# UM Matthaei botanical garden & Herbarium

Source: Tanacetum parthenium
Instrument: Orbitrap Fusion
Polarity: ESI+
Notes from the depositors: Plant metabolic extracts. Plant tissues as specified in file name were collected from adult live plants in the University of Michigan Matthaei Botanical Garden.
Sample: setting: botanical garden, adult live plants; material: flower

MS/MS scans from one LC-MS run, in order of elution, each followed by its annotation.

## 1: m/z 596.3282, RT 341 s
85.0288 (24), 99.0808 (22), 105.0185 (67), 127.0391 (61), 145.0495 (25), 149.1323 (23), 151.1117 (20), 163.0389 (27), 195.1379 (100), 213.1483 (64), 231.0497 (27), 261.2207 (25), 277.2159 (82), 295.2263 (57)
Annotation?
Likely formula C27H46O13 ([M+NH4]+, ion C27H50NO13+). Confidence 0.92.
Fragment ions: 85.0288 C4H5O2+; 99.0808 C6H11O+; 105.0185 C3H5O4+; 127.0391 C6H7O3+; 145.0495 C6H9O4+; 149.1323 C11H17+; 151.1117 C10H15O+; 163.0389 C9H7O3+; 195.1379 C12H19O2+; 213.1483 C12H21O3+; 231.0497 C9H11O7+; 261.2207 C18H29O+; 277.2159 C18H29O2+; 295.2263 C18H31O3+

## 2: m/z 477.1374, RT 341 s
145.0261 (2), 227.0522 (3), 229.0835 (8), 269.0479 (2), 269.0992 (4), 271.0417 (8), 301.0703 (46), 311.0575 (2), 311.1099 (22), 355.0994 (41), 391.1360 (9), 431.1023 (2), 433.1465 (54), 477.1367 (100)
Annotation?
Likely formula C21H26O11 ([M+Na]+, ion C21H26NaO11+). Confidence 0.96.
Fragment ions: 227.0522 C8H12NaO6+; 229.0835 C12H14NaO3+; 269.0992 C11H18NaO6+; 271.0417 C9H12NaO8+; 301.0703 C16H13O6+; 311.1099 C13H20NaO7+; 355.0994 C14H20NaO9+; 391.1360 C18H24NaO8+ loss of C3H2O3; 433.1465 C20H26NaO9+ loss of CO2; 477.1367 precursor
Candidates for C21H26O11 [M+Na]+, with the chance of each: CC(=CCOC(=O)c1ccccc1)COC1OC(COC(=O)CC(=O)O)C(O)C(O)C1O (in silico): 15%; other: 85%

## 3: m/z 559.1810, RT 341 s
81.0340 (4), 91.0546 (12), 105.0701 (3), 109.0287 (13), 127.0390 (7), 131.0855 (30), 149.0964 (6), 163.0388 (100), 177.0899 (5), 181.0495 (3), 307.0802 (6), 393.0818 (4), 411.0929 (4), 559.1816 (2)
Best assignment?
Best ion formula, uncertain: C28H31O12+. Confidence 0.77.
Fragment ions: 91.0546 C7H7+; 109.0287 C6H5O2+; 127.0390 C6H7O3+; 131.0855 C10H11+; 149.0964 C10H13O+; 163.0388 C9H7O3+; 307.0802 C15H15O7+; 411.0929 C18H19O11+; 559.1816 precursor
